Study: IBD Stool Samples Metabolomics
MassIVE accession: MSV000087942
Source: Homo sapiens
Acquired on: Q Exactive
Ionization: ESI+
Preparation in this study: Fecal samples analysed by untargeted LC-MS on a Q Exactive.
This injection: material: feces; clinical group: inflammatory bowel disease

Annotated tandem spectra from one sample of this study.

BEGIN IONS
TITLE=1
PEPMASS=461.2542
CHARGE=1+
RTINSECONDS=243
355.2273 401 C23H31O3+
303.1595 502 C18H23O4+
273.1853 522 C18H25O2+
257.1541 348 C17H21O2+
243.1382 315 C16H19O2+
239.1434 288 C17H19O+
225.1277 386 C16H17O+
223.1485 265 C17H19+
203.1073 284 C13H15O2+
197.1333 362 C15H17+
187.1488 364 C14H19+
171.1172 539 C13H15+
169.1013 268 C13H13+
157.1014 444 C12H13+
145.1015 320 C11H13+
135.0809 301 C9H11O+
133.0653 270 C9H9O+
123.0444 362 C7H7O2+
119.0859 279 C9H11+
107.0857 265 C8H11+
95.0493 294 C6H7O+
81.0337 999 C5H5O+
END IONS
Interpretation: C26H37O7+; most likely C26H36O7 as [M+H]+. No structure assigned. Confidence 0.92.

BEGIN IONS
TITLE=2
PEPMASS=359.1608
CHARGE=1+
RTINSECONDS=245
342.1541 72
341.1500 527 C19H21N2O4+
299.1394 446 C17H19N2O3+
289.1795 85
289.1553 105 C16H21N2O3+
274.1442 170 C16H20NO3+
272.1483 169
271.1442 999 C16H19N2O2+
229.1339 314 C14H17N2O+
180.0665 116 C9H10NO3+
159.1172 72 C12H15+
133.1017 97 C10H13+
131.0862 80 C10H11+
121.1017 71 C9H13+
119.0862 111 C9H11+
109.1015 99 C8H13+
109.0287 77 C6H5O2+
107.0495 91 C7H7O+
95.0858 166 C7H11+
93.0702 73 C7H9+
85.0650 68 C5H9O+
81.0702 152 C6H9+
END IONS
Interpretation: Tentative composition C19H23N2O5+. Confidence 0.72.

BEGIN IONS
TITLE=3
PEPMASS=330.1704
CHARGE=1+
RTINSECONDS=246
295.2271 247
295.1331 207 C19H19O3+
277.2164 148
185.1177 51 C10H17O3+
150.0634 96
149.0600 999 C9H9O2+
148.0841 90
147.0808 766 C10H11O+
139.1122 84 C9H15O+
133.0652 94 C9H9O+
122.0684 71
121.1014 70 C9H13+
121.0651 920 C8H9O+
113.0962 91 C7H13O+
107.0493 330 C7H7O+
95.0856 95 C7H11+
93.0700 64 C7H9+
86.0966 66
85.1013 89 C6H13+
81.0701 79 C6H9+
81.0337 47 C5H5O+
67.0546 46 C5H7+
END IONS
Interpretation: C19H24NO4+; most likely C19H20O4 as [M+NH4]+. No structure assigned. Confidence 0.95.
Candidates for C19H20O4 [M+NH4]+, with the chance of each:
  O=C(CCc1cccc(O)c1)CC(=O)CCc1cccc(O)c1 (in silico), p=0.21
  something else, p=0.79

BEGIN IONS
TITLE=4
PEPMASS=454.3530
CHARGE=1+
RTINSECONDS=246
402.3089 313
401.3054 999 C26H41O3+
385.3102 105
384.2979 95
383.2950 303 C26H39O2+
365.2845 199 C26H37O+
347.2732 79
173.0813 70 C8H13O4+
159.1171 101 C12H15+
155.0706 193 C8H11O3+
147.1171 70 C11H15+
145.1016 120 C11H13+
135.1172 70 C10H15+
133.1016 70 C10H13+
129.0914 231 C7H13O2+
121.1014 84 C9H13+
113.0963 88 C7H13O+
111.0807 114 C7H11O+
109.1015 76 C8H13+
107.0857 105 C8H11+
99.0443 125 C5H7O2+
95.0856 146 C7H11+
END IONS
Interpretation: C26H48NO5+; most likely C26H44O5 as [M+NH4]+. No structure assigned. Likely class: Steroids and steroid derivatives. Confidence 0.91.

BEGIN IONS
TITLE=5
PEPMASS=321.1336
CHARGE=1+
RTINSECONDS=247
321.1336 249 C17H21O6+ precursor
303.1231 36 C17H19O5+
285.1129 29 C17H17O4+
275.1282 141 C16H19O4+
208.0690 124
207.0657 999 C11H11O4+
195.0659 62 C10H11O4+
177.0551 36 C10H9O3+
159.1170 20
159.0442 39 C10H7O2+
119.0860 30
109.1014 21
95.0857 27
93.0700 23
81.0701 31
END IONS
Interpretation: Tentative: mycophenolic acid (C17H20O6, [M+H]+), COc1c(C)c2c(c(O)c1CC=C(C)CCC(=O)O)C(=O)OC2, or a close isomer.

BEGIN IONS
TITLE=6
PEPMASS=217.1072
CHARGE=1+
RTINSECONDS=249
189.0913 167
185.0814 83 C9H13O4+
167.0707 90 C9H11O3+
159.0652 85 C7H11O4+
141.0550 365 C7H9O3+
127.0393 142 C6H7O3+
119.0861 167 C9H11+
113.0600 280 C6H9O2+
111.0442 215 C6H7O2+
109.0287 367 C6H5O2+
99.0442 195 C5H7O2+
97.0650 85 C6H9O+
97.0286 999 C5H5O2+
87.0442 117 C4H7O2+
85.0286 178 C4H5O2+
83.0494 106 C5H7O+
81.0337 234 C5H5O+
73.0651 161 C4H9O+
72.0811 88
71.0494 135 C4H7O+
69.0339 82 C4H5O+
59.0496 162 C3H7O+
END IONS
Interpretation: Ion formula C10H17O5+; adduct and structure open. Confidence 0.98.

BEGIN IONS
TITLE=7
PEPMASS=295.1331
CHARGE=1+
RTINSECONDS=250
295.1326 44 C19H19O3+ precursor
279.1230 35
277.2169 86
189.0913 96 C12H13O2+
150.0634 64
149.0601 568 C9H9O2+
148.0842 59
147.0809 521 C10H11O+
143.0706 76 C7H11O3+
133.0653 222 C9H9O+
122.0685 85
121.0651 999 C8H9O+
109.1015 46 C8H13+
108.0528 63
107.0858 44 C8H11+
107.0494 955 C7H7O+
101.0600 46 C5H9O2+
95.0857 49 C7H11+
93.0701 78 C7H9+
85.0287 36
69.0704 33
67.0546 35
END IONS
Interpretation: Ion formula C19H19O3+; adduct and structure open. Confidence 0.94.

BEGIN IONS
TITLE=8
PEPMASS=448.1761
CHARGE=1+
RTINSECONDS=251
448.1758 327 C26H26NO6+ precursor
431.1688 31
430.1652 101 C26H24NO5+
342.1339 24
324.1237 30
306.1126 31
301.1265 31
300.1233 149 C17H18NO4+
284.0921 139 C16H14NO4+
283.1163 60
282.1127 309 C17H16NO3+
266.0815 72 C16H12NO3+
175.0633 33
147.0809 28
136.0398 33
121.0652 55 C8H9O+
108.0526 80
107.0493 999 C7H7O+
END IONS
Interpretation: Ion formula C26H26NO6+; adduct and structure open. Confidence 0.98.

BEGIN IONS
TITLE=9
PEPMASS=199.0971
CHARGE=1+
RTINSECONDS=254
199.0971 999 C10H15O4+ precursor
167.0706 80 C9H11O3+
141.0550 244 C7H9O3+
139.0758 148 C8H11O2+
139.0394 215 C7H7O3+
131.9746 84
127.0394 157 C6H7O3+
125.0601 167 C7H9O2+
124.0522 103 C7H8O2+•
113.0599 331 C6H9O2+
111.0443 118 C6H7O2+
109.0287 539 C6H5O2+
99.0442 130 C5H7O2+
97.0650 243 C6H9O+
95.0493 261 C6H7O+
87.0442 250 C4H7O2+
81.0337 557 C5H5O+
73.0651 247 C4H9O+
71.0495 144 C4H7O+
67.0546 75 C5H7+
59.0497 193 C3H7O+
53.0391 78 C4H5+
END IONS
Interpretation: Ion formula C10H15O4+; adduct and structure open. Confidence 0.99.

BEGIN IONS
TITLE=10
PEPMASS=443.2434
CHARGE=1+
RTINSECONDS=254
443.2432 160 C26H35O6+ precursor
407.2220 205 C26H31O4+
389.2115 236 C26H29O3+
361.2173 96 C25H29O2+
211.1123 92 C15H15O+
173.0966 103 C12H13O+
159.0807 102 C11H11O+
157.1015 108 C12H13+
149.0963 92 C10H13O+
147.0808 99 C10H11O+
133.1016 104 C10H13+
121.1015 130 C9H13+
119.0859 119 C9H11+
109.1014 99 C8H13+
107.0858 143 C8H11+
99.0442 238 C5H7O2+
95.0856 124 C7H11+
95.0493 999 C6H7O+
83.0857 91 C6H11+
81.0337 193 C5H5O+
69.0703 98 C5H9+
67.0547 119 C5H7+
END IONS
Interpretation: Ion formula C26H35O6+; adduct and structure open. Confidence 1.00.

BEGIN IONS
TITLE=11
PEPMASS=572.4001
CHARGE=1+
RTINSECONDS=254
189.1130 31
175.1336 32
173.0813 50 C8H13O4+
159.0656 21
155.0705 313 C8H11O3+
141.0551 71 C7H9O3+
132.0739 68
131.0707 999 C6H11O3+
127.0394 24
125.0602 34
117.0913 92 C6H13O2+
111.0445 35
109.0289 30
103.0755 169 C5H11O2+
99.0442 85 C5H7O2+
97.0287 23
95.0493 42 C6H7O+
85.0651 24
85.0287 32
81.0339 29
60.0531 35
59.0497 916 C3H7O+
END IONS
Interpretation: C27H58NO11+; most likely C27H54O11 as [M+NH4]+. No structure assigned. Confidence 0.95.
Candidates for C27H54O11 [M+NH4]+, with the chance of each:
  CC(O)COC(C)COC(C)COC(C)COC(C)COC(C)COC(C)COC(C)COC(C)C(=O)O (in silico), p=0.10
  CC(O)COC(C)COC(C)COC(C)C(=O)OC(C)COC(C)COC(C)COC(C)COC(C)CO, p=0.08
  CC(O)COC(C)COC(C)COC(C)COC(C)COC(C)COC(C)COC(C)COCCC(=O)O, p=0.07
  something else, p=0.75

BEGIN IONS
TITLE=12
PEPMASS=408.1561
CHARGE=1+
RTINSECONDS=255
408.1560 472 C22H22N3O5+ precursor
390.1453 48 C22H20N3O4+
363.1534 36
362.1509 161 C21H20N3O3+
355.2637 82
331.2631 69
313.2532 34
310.0908 148
309.0873 815 C17H13N2O4+
282.0956 84
281.0925 537 C16H13N2O3+
264.0854 164
263.0818 999 C16H11N2O2+
257.2267 53
255.2114 76
155.0705 36
149.0967 34
147.1173 35
135.1171 35
121.1014 36
99.0442 37
95.0856 37
END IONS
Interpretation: C22H22N3O5+; most likely C22H21N3O5 as [M+H]+. No structure assigned. Confidence 0.91.
Candidates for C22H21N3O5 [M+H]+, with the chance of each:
  CC(C)C(NC(=O)c1cc2c([nH]c3ccccc32)c(-c2ccc(CO)o2)n1)C(=O)O (in silico), p=0.23
  something else, p=0.77

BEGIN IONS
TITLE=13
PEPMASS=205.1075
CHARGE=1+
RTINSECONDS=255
173.0815 42 C8H13O4+
156.0741 58
155.0706 608 C8H11O3+
141.0551 92 C7H9O3+
127.0757 243 C7H11O2+
125.0602 402 C7H9O2+
123.0444 50 C7H7O2+
113.9640 46
113.0599 101 C6H9O2+
111.0443 72 C6H7O2+
109.0286 45 C6H5O2+
100.0476 59
99.0442 810 C5H7O2+
97.0650 93 C6H9O+
97.0286 65 C5H5O2+
96.0526 74
95.0493 999 C6H7O+
87.0442 54 C4H7O2+
81.0338 170 C5H5O+
75.0444 203 C3H7O2+
71.0495 198 C4H7O+
59.0497 55 C3H7O+
END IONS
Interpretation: Ion formula C9H17O5+; adduct and structure open. Confidence 0.99.

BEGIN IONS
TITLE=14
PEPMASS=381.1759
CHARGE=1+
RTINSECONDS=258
319.1907 54
177.0550 70 C10H9O3+
173.0812 64 C8H13O4+
165.0915 62 C10H13O2+
159.0654 48 C7H11O4+
156.0739 78
155.0706 999 C8H11O3+
141.0551 140 C7H9O3+
127.0759 86 C7H11O2+
127.0393 58 C6H7O3+
125.0601 153 C7H9O2+
113.0599 53 C6H9O2+
111.0443 51 C6H7O2+
109.0287 78 C6H5O2+
99.0442 272 C5H7O2+
97.0649 41 C6H9O+
97.0286 30
95.0493 210 C6H7O+
87.0442 29
85.0286 132 C4H5O2+
81.0337 44 C5H5O+
75.0444 77 C3H7O2+
END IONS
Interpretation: Ion formula C16H29O10+; adduct and structure open. Confidence 0.98.
Candidates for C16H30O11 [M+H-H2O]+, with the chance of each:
  COCC1OC(OC2C(COC)OC(O)C(OC)C2O)C(OC)C(O)C1O, p=0.30
  COCC1OC(OC2C(COC)OC(O)C(O)C2OC)C(O)C(OC)C1O, p=0.12
  something else, p=0.58

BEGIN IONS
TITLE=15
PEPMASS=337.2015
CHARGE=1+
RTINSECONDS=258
319.1908 222 C19H27O4+
302.1835 54
301.2166 83
301.1802 294 C19H25O3+
283.1695 159 C19H23O2+
255.1743 54 C18H23O+
203.1073 203 C13H15O2+
189.0918 76 C12H13O2+
177.0914 94 C11H13O2+
177.0552 81 C10H9O3+
166.0945 96
165.0913 999 C10H13O2+
149.0963 117 C10H13O+
125.0964 55 C8H13O+
121.1017 63 C9H13+
119.0858 80 C9H11+
109.1014 84 C8H13+
107.0858 87 C8H11+
97.1013 54 C7H13+
95.0856 97 C7H11+
93.0700 97 C7H9+
81.0701 120 C6H9+
END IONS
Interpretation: Ion formula C19H29O5+; adduct and structure open. Confidence 0.99.

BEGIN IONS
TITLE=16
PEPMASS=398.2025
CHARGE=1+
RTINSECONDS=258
173.0813 197 C8H13O4+
159.0656 111 C7H11O4+
156.0739 101
155.0706 999 C8H11O3+
141.0551 270 C7H9O3+
133.1017 69 C10H13+
127.0758 112 C7H11O2+
127.0392 94 C6H7O3+
125.0601 117 C7H9O2+
113.0599 164 C6H9O2+
111.0443 156 C6H7O2+
109.0287 150 C6H5O2+
99.0442 339 C5H7O2+
97.0285 73 C5H5O2+
95.0493 197 C6H7O+
87.0441 67 C4H7O2+
85.0650 65 C5H9O+
85.0286 119 C4H5O2+
81.0701 75 C6H9+
81.0337 221 C5H5O+
75.0444 82 C3H7O2+
71.0495 64 C4H7O+
END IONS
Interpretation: C16H32NO10+; most likely C16H28O10 as [M+NH4]+. No structure assigned. Confidence 0.80.

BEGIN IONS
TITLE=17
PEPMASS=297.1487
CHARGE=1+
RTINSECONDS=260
280.0970 28
177.0914 44
159.0806 45 C11H11O+
149.0600 49
145.0651 200 C10H9O+
133.0652 250 C9H9O+
121.0651 95 C8H9O+
107.0493 999 C7H7O+
END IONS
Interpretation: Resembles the [M+H-H2O]+ spectrum of Enterodiol (OCC(Cc1cccc(O)c1)C(CO)Cc1cccc(O)c1, m/z 285.1485); the precursor differs by +C. 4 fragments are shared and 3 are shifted. Ion formula C19H21O3+. The scaffold is a hypothesis.

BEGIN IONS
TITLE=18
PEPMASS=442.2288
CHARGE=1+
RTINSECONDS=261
199.0973 175 C10H15O4+
189.1279 315 C13H17O+
173.0814 177 C8H13O4+
155.0706 999 C8H11O3+
149.0962 328 C10H13O+
148.0793 177
143.0706 416 C7H11O3+
141.0550 357 C7H9O3+
127.0756 183 C7H11O2+
127.0392 173 C6H7O3+
125.0600 452 C7H9O2+
113.0600 207 C6H9O2+
111.0442 264 C6H7O2+
109.0288 286 C6H5O2+
101.0599 191 C5H9O2+
99.0442 700 C5H7O2+
97.0286 364 C5H5O2+
95.0856 190 C7H11+
95.0492 402 C6H7O+
87.0442 266 C4H7O2+
85.0286 320 C4H5O2+
81.0337 245 C5H5O+
END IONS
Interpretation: C18H36NO11+; most likely C18H32O11 as [M+NH4]+. No structure assigned. Confidence 0.91.

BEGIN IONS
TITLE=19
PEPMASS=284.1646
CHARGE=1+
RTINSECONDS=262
284.1646 999 C18H22NO2+ precursor
270.0520 111
200.0791 115
199.0759 930 C13H11O2+
172.0840 93
171.0807 691 C12H11O+
164.1073 50 C10H14NO+
157.0647 138 C11H9O+
153.0703 164 C12H9+
151.0996 136 C9H13NO+•
143.0857 62 C11H11+
138.0917 72 C8H12NO+
133.0863 49
133.0651 114 C9H9O+
121.1013 49 C9H13+
113.0793 56
112.0759 875 C6H10NO+
107.0492 84 C7H7O+
86.0965 302 C5H12N+
84.0809 120 C5H10N+
81.0337 44 C5H5O+
69.0702 252 C5H9+
END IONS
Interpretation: C18H22NO2+; most likely C18H21NO2 as [M+H]+. No structure assigned. Confidence 0.96.
Candidates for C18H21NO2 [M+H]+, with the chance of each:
  O=C(C=CC=CC=Cc1ccc(O)cc1)N1CCCCC1 (in silico), p=0.14
  something else, p=0.86

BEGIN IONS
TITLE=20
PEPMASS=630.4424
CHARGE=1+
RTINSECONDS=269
189.1128 49 C9H17O4+
175.1337 31
155.0705 95 C8H11O3+
143.0706 26
141.0552 27
132.0739 56
131.0707 999 C6H11O3+
125.0601 35
117.0912 108 C6H13O2+
115.0756 35
103.0755 156 C5H11O2+
99.0442 53 C5H7O2+
95.0494 24
60.0530 28
59.0497 982 C3H7O+
57.0340 32
END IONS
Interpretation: C30H64NO12+; most likely C30H60O12 as [M+NH4]+. No structure assigned. Confidence 0.93.
Candidates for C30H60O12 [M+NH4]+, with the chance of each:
  CC(O)COC(C)COC(C)COC(C)COC(C)COC(C)COC(C)COC(C)COC(C)COC(C)C(=O)O (in silico), p=0.11
  CC(O)COC(C)COC(C)COC(C)COC(C)COC(C)COC(C)COC(C)COC(C)COCCC(=O)O, p=0.04
  something else, p=0.85

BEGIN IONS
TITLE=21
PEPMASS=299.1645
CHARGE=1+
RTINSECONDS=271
283.0602 23
282.1572 34
282.1129 60
281.1539 131 C19H21O2+
188.1157 39
187.1123 265 C13H15O+
174.0997 26
173.0965 179 C12H13O+
161.0963 117 C11H13O+
159.0805 20 C11H11O+
148.0842 67
147.0808 870 C10H11O+
145.0652 93 C10H9O+
134.0686 104
133.0652 999 C9H9O+
121.0651 63 C8H9O+
108.0527 67
107.0493 863 C7H7O+
105.0701 34 C8H9+
END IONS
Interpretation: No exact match. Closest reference: Enterodiol, OCC(Cc1cccc(O)c1)C(CO)Cc1cccc(O)c1 ([M+H-H2O]+ 285.1485), shifted by +14.0157 (+CH2). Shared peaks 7, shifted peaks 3. Ion formula C19H23O3+. Suggests one more CH2 (methylated form or homolog). The scaffold is a hypothesis.

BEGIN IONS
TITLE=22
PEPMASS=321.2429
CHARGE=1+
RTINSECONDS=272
321.2422 123 C20H33O3+ precursor
303.2321 620 C20H31O2+
285.2215 216 C20H29O+
229.1954 177
192.1834 169
191.1800 999 C14H23+
189.1643 258 C14H21+
161.1329 167 C12H17+
159.1171 116 C12H15+
149.1328 141 C11H17+
145.1012 126 C11H13+
139.0759 187 C8H11O2+
135.1172 305 C10H15+
133.1016 125 C10H13+
121.1015 629 C9H13+
119.0859 186 C9H11+
109.1014 290 C8H13+
107.0858 213 C8H11+
105.0702 137
99.0442 180
95.0856 500 C7H11+
81.0701 500 C6H9+
END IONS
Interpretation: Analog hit: Sclareolide | CC1(C)CCCC2(C)C1CCC1(C)OC(=O)CC12 | [M+H]+ | delta +70.0419 | +C4H6O. 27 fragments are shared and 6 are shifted. So [M+H]+ of C20H32O3. Treat the relationship as a lead only.

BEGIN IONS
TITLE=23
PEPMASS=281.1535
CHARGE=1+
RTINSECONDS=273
281.1518 191 C19H21O2+ precursor
265.1442 48
262.1442 70
239.1177 45
225.1025 126
187.1122 135 C13H15O+
173.0966 74 C12H13O+
161.0962 145 C11H13O+
147.0808 396 C10H11O+
145.0649 47 C10H9O+
136.0399 135
134.0686 80
133.1011 45 C10H13+
133.0652 999 C9H9O+
119.0858 53 C9H11+
109.1013 54 C8H13+
107.0857 56 C8H11+
107.0493 284 C7H7O+
95.0857 113 C7H11+
81.0702 63 C6H9+
69.0703 89 C5H9+
57.0704 92 C4H9+
END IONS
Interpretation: Ion formula C19H21O2+; adduct and structure open. Confidence 1.00.

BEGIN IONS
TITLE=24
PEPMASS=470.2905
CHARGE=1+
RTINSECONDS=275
470.2905 999 C28H40NO5+ precursor
452.2798 99 C28H38NO4+
451.2245 50
206.0821 50 C11H12NO3+
166.0503 72 C8H8NO3+
159.1169 55 C12H15+
155.0705 112 C8H11O3+
153.0423 316 C7H7NO3+•
149.0599 50 C9H9O2+
147.1174 57 C11H15+
135.1172 59 C10H15+
133.1016 58 C10H13+
121.0649 100 C8H9O+
119.0858 74 C9H11+
109.1014 80 C8H13+
99.0442 56 C5H7O2+
95.0856 77 C7H11+
93.0700 58 C7H9+
81.0701 91 C6H9+
71.0496 54 C4H7O+
69.0702 54 C5H9+
67.0547 53 C5H7+
END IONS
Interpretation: Formula only (level 4): ion C28H40NO5+; adduct uncertain.

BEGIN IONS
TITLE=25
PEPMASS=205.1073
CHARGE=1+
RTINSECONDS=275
173.0812 84 C8H13O4+
155.0705 565 C8H11O3+
141.0550 97 C7H9O3+
127.0757 203 C7H11O2+
125.0601 365 C7H9O2+
123.0444 69 C7H7O2+
121.1014 101
116.0531 62
113.0599 58 C6H9O2+
111.0443 51 C6H7O2+
109.0287 65 C6H5O2+
101.0599 59 C5H9O2+
99.0442 850 C5H7O2+
97.0650 77 C6H9O+
97.0286 59 C5H5O2+
96.0526 64
95.0492 999 C6H7O+
87.0442 90 C4H7O2+
81.0337 132 C5H5O+
75.0443 204 C3H7O2+
71.0495 184 C4H7O+
59.0496 53 C3H7O+
END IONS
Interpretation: Ion formula C9H17O5+; adduct and structure open. Confidence 0.99.
